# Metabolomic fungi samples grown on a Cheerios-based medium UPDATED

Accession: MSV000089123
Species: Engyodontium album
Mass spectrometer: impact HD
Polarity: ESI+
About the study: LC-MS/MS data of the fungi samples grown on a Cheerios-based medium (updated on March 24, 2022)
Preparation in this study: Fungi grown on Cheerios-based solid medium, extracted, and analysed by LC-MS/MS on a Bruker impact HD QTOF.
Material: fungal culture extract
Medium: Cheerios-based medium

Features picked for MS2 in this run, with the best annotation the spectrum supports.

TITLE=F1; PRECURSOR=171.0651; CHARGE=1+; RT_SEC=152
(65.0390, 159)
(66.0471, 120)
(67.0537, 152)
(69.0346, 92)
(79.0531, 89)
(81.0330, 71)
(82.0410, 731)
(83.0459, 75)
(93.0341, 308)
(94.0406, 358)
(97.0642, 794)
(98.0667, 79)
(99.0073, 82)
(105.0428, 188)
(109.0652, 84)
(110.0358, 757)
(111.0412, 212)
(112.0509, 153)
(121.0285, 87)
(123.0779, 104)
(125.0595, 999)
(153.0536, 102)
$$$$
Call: C8H11O4+; most likely C8H10O4 as [M+H]+. No structure assigned. (p = 0.99).
Possible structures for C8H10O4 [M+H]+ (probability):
  Penicillic acid, C=C(C)C(=O)C(=CC(=O)O)OC (47%)
  5-hydroxy-4-methoxy-5-prop-1-en-2-ylfuran-2-one, C=C(C)C1(O)OC(=O)C=C1OC (8%)
  Aspersclerotiorone G, C=C(OC)C1(O)OC(=O)C=C1C (6%)
  3-methoxy-6,6-dimethylpyran-2,5-dione, COC1=CC(=O)C(C)(C)OC1=O (5%)
  none of these (34%)

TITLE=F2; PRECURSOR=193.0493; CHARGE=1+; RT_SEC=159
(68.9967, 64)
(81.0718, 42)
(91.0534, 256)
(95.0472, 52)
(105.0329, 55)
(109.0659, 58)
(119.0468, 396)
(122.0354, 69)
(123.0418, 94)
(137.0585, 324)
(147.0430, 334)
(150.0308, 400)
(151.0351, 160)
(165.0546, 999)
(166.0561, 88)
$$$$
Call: Ion formula C10H9O4+; adduct and structure open. (p = 1.00)

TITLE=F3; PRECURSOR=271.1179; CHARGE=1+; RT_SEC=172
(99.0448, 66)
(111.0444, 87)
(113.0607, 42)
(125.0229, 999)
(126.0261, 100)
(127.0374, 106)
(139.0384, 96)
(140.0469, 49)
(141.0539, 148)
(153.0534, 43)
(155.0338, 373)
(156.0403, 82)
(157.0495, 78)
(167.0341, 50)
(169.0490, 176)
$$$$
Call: C13H19O6+; most likely C13H18O6 as [M+H]+. No structure assigned. (p = 0.98)

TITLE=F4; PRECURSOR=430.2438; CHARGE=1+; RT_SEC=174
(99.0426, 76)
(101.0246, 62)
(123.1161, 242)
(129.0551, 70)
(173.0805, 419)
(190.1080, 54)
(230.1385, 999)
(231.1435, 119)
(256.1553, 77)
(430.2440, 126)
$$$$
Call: C21H36NO8+; most likely C21H35NO8 as [M+H]+. No structure assigned. (p = 0.91).
Possible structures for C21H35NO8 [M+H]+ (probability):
  CCOC(=O)CCC(=O)OCCN1C(C)(C)CC(OC(=O)CCC(=O)O)CC1(C)C (in silico) (20%)
  none of these (80%)

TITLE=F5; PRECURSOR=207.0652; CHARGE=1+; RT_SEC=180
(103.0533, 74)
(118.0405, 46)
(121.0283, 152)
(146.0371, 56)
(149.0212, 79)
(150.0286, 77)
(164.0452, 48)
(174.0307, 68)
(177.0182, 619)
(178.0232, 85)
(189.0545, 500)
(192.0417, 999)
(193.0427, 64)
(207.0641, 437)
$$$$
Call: Level 3: related to the [M+H]+ ion of reticulol, COc1c(O)cc2cc(C)oc(=O)c2c1O, with -O (-15.9949 Da). So [M+H]+ of C11H10O4. Treat the relationship as a lead only.

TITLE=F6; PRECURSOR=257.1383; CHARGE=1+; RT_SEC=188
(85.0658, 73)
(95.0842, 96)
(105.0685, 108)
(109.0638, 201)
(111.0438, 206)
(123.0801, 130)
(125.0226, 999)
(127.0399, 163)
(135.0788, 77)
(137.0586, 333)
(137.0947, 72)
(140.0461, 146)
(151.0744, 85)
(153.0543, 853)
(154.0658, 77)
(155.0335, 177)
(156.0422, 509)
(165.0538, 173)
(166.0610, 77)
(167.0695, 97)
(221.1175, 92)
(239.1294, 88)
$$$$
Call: C13H21O5+; most likely C13H20O5 as [M+H]+. No structure assigned. (p = 0.95).
Possible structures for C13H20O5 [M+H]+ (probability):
  Nodulisporipyrone B, CCCCCC(O)C(O)c1cc(OC)cc(=O)o1 (12%)
  CCCCC(O)CC(O)c1cc(OC)cc(=O)o1 (in silico) (12%)
  Xylapyrone B, COc1cc(C(O)CCCCC(C)O)oc(=O)c1 (8%)
  none of these (68%)

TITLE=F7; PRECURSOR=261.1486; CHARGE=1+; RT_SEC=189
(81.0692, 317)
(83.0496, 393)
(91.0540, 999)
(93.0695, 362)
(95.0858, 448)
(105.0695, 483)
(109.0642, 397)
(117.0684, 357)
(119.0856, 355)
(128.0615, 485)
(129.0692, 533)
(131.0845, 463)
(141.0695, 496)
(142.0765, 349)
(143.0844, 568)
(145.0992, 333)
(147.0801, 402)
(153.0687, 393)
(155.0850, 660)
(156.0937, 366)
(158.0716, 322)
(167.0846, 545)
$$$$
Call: Ion formula C16H21O3+; adduct and structure open. (p = 1.00)

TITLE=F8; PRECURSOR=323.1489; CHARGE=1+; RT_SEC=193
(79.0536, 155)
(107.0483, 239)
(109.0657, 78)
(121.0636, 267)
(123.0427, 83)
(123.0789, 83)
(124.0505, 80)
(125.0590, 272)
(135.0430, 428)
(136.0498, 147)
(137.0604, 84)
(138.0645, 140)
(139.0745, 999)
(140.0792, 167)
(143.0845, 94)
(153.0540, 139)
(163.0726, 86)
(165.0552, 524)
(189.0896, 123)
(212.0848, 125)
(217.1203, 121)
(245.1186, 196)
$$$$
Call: C17H23O6+; most likely C17H22O6 as [M+H]+. No structure assigned. Class: Benzene and substituted derivatives. (p = 0.96).
Possible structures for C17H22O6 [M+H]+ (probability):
  COC1(C)C(O)C(=O)C(C)=C(Oc2cc(C)cc(O)c2C)C1O (45%)
  Aculeatusquinone C, COC1(C)C(O)C(O)=C(C)C(=O)C1Oc1cc(C)cc(O)c1C (4%)
  none of these (51%)

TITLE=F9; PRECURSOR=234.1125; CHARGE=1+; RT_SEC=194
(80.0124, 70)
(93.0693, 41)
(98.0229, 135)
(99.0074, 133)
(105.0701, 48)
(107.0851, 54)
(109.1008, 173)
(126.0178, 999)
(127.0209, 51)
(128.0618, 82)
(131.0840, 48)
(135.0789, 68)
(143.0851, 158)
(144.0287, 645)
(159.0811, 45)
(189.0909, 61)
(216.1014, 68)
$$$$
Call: C13H16NO3+; most likely C13H15NO3 as [M+H]+. No structure assigned. (p = 0.97).
Possible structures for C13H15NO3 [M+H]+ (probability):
  CC=CC=C(C)C=CC(O)=C1C(=O)CNC1=O (in silico) (15%)
  CC=CC1OC(=C2C(=O)CN=C2O)C=CC1C (9%)
  none of these (76%)

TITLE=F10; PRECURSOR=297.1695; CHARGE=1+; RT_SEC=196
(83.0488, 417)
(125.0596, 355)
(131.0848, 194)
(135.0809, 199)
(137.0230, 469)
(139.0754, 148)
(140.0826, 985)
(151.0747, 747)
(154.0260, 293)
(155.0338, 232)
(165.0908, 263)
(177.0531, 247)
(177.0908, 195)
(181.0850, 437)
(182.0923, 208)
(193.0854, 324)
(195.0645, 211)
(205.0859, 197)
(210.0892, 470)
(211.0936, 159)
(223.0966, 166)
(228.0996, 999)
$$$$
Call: C16H25O5+; most likely C16H24O5 as [M+H]+. No structure assigned. (p = 0.98).
Possible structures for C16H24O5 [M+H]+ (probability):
  Pseudopestalone, CC(C)=CCC1(O)C2=C(CC(O)C1O)C(=O)CC(C)(C)O2 (22%)
  Pestalotheol F, CC1(C)CC(=O)C2=C(CC3CC(C(C)(C)O)OC3C2O)O1 (4%)
  none of these (74%)

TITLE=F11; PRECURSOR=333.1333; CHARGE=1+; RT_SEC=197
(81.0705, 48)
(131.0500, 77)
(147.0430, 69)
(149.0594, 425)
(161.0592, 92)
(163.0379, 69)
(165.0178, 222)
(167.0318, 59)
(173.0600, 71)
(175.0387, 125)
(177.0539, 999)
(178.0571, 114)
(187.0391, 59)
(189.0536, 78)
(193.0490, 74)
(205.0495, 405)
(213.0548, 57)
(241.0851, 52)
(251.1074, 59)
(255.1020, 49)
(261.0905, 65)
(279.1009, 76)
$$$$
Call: Ion formula C18H21O6+; adduct and structure open. (p = 0.99)

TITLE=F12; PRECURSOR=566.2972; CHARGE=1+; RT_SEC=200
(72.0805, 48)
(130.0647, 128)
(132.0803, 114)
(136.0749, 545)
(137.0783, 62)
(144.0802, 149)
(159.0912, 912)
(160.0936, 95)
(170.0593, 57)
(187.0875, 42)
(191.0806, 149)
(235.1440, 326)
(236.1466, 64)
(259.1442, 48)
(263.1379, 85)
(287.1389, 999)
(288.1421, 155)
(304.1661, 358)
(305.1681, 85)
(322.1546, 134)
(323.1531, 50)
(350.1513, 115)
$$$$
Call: C30H40N5O6+; most likely C30H39N5O6 as [M+H]+. No structure assigned. Class: Polypeptides. (p = 0.99).
Possible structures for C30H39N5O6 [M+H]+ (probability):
  CC(C)C(N)C(=O)NC(Cc1ccc(O)cc1)C(=O)NC(Cc1c[nH]c2ccccc12)C(=O)NC(C(=O)O)C(C)C (in silico) (19%)
  none of these (81%)

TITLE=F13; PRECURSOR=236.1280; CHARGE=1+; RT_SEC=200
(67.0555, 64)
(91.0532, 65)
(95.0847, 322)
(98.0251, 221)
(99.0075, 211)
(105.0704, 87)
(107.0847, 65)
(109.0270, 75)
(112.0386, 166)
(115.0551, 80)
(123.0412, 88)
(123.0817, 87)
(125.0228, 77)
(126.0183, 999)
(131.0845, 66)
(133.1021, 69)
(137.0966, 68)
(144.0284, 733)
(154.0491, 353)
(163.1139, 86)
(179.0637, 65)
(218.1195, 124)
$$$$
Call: Ion formula C13H18NO3+; adduct and structure open. (p = 0.98)

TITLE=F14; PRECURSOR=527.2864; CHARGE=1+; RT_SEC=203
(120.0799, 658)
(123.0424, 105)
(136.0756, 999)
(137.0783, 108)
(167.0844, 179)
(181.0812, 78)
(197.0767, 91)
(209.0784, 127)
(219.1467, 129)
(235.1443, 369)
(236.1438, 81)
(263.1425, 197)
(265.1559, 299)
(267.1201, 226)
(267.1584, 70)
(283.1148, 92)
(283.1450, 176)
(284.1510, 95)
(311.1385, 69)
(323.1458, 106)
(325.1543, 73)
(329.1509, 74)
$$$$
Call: C28H39N4O6+; most likely C28H38N4O6 as [M+H]+. No structure assigned. Class: Polypeptides. (p = 0.93).
Possible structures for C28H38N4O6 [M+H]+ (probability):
  CC(C)C(N)C(=O)NC(Cc1ccc(O)cc1)C(=O)NC(Cc1ccccc1)C(=O)NC(C(=O)O)C(C)C (in silico) (19%)
  none of these (81%)

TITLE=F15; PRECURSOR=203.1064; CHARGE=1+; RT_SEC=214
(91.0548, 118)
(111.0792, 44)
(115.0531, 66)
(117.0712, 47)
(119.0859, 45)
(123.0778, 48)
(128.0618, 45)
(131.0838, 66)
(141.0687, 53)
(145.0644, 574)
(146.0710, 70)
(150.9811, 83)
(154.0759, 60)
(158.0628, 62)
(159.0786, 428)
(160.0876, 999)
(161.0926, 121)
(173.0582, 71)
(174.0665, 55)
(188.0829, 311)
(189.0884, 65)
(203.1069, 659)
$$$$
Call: Ion formula C13H15O2+; adduct and structure open. (p = 1.00).
Possible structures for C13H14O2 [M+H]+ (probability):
  2,3,5,7-tetramethylchromen-4-one, Cc1cc(C)c2c(=O)c(C)c(C)oc2c1 (15%)
  2,3,6,7-tetramethylchromen-4-one, Cc1cc2oc(C)c(C)c(=O)c2cc1C (9%)
  none of these (76%)

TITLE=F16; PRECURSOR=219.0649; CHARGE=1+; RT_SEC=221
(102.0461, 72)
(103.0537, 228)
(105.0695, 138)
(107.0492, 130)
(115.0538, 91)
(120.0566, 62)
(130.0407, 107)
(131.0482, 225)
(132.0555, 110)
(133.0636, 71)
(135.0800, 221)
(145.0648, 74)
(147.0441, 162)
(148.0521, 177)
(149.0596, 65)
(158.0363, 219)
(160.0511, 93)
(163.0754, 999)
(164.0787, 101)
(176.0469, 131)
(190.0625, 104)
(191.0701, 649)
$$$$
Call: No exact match. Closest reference: 7,8-dihydroxy-3,5,7-trimethyl-8H-isochromen-6-one, CC1=CC2=C(C)C(=O)C(C)(O)C(O)C2=CO1 ([M+H-H2O]+ 205.0859), shifted by +13.9793 (+O -H2). That gives C12H11O4+. Probably CH2 oxidized to a carbonyl; the site is not known. The link is tentative.

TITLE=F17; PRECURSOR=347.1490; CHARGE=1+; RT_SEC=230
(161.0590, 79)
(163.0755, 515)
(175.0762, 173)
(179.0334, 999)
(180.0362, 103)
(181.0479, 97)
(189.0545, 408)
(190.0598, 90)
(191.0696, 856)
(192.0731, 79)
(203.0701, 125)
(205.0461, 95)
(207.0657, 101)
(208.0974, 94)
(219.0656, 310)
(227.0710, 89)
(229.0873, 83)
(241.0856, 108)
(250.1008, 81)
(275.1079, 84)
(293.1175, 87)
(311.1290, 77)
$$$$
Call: C19H23O6+; most likely C19H22O6 as [M+H]+. No structure assigned. (p = 0.96).
Possible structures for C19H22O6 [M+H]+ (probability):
  COc1cc(O)c2c(c1)C=CCC(O)CC(=O)C=CC(C)COC2=O (10%)
  COc1cc(O)c2c(c1)C=CCCC(O)C(=O)C=CCC(C)OC2=O (7%)
  COc1cc(O)c2c(c1)C=CCC1OC1C(=O)CCCC(C)OC2=O (4%)
  none of these (79%)

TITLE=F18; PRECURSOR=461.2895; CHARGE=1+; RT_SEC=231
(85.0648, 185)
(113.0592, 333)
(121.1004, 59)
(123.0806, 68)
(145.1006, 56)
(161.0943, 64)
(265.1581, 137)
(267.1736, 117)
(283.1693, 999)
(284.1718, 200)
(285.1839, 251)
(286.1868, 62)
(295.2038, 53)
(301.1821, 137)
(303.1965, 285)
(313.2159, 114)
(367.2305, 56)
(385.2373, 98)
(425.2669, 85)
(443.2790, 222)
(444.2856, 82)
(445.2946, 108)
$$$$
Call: Ion formula C27H41O6+; adduct and structure open. (p = 1.00)

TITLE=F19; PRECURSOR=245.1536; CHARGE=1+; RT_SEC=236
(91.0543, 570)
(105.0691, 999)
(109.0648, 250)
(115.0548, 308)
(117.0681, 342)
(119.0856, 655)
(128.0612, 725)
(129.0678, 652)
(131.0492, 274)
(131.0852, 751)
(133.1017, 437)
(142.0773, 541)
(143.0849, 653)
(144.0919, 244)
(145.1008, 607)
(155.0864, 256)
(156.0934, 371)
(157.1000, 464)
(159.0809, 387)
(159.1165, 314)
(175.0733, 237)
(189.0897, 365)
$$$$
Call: Ion formula C16H21O2+; adduct and structure open. (p = 0.99)

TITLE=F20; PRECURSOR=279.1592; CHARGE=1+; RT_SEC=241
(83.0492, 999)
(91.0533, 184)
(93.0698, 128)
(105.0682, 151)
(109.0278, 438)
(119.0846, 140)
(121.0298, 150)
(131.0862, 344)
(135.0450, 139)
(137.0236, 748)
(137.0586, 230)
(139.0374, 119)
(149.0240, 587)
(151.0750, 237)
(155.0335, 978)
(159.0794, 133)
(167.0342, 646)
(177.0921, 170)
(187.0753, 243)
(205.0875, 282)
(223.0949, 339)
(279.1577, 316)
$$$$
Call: C16H23O4+; most likely C16H22O4 as [M+H]+. No structure assigned. (p = 0.95)

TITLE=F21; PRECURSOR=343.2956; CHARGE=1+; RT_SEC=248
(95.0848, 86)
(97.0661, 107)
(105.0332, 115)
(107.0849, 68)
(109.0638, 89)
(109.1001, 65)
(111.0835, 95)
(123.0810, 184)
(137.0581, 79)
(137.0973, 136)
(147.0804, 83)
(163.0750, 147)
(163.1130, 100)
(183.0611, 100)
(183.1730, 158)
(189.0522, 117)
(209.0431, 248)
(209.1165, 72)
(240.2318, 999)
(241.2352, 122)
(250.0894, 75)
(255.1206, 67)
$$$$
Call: Ion formula C19H39N2O3+; adduct and structure open. Class: Carboxylic acids and derivatives. (p = 0.91)

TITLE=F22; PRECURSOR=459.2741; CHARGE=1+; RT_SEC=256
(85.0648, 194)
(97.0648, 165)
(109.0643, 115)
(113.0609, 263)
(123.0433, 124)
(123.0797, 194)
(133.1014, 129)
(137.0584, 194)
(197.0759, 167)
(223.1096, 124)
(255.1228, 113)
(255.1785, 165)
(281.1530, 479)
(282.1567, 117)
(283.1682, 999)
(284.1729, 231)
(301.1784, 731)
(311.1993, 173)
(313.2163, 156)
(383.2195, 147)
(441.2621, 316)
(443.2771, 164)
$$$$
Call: Ion formula C27H39O6+; adduct and structure open. (p = 0.95)

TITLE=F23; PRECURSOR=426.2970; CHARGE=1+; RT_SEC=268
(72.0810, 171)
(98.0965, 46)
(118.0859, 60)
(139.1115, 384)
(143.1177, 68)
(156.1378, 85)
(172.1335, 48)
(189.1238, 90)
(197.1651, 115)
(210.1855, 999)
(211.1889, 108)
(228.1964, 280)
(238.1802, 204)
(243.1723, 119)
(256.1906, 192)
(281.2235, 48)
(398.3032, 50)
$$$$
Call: C22H40N3O5+; most likely C22H39N3O5 as [M+H]+. No structure assigned. (p = 0.96).
Possible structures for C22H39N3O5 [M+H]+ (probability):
  Beauveriolide IV, CCCCC(C)C1CC(=O)NC(C(C)C)C(=O)NC(C)C(=O)NC(C(C)C)C(=O)O1 (48%)
  none of these (52%)

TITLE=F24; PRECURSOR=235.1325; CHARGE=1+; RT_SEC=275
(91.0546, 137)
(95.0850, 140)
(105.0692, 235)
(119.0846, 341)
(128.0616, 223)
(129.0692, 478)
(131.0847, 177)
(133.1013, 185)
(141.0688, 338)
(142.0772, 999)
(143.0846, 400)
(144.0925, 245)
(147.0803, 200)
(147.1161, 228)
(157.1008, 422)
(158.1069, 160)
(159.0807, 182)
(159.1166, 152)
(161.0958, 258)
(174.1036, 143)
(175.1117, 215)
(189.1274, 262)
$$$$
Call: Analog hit: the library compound | C=C1C(=O)OC2C1CCC(C)C1(CCC(=O)O1)C2(C)O | [M+H-H2O]+ | delta -27.9949 | -CO. That gives C14H19O3+. The scaffold is a hypothesis.

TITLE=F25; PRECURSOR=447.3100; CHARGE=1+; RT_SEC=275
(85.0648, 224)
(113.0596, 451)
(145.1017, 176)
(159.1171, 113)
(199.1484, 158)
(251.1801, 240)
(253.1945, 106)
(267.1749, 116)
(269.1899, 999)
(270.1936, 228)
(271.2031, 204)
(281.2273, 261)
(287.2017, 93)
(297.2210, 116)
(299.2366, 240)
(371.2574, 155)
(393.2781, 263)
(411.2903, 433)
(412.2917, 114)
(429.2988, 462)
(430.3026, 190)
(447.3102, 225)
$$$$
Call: Ion formula C27H43O5+; adduct and structure open. Class: Steroids and steroid derivatives. (p = 1.00)
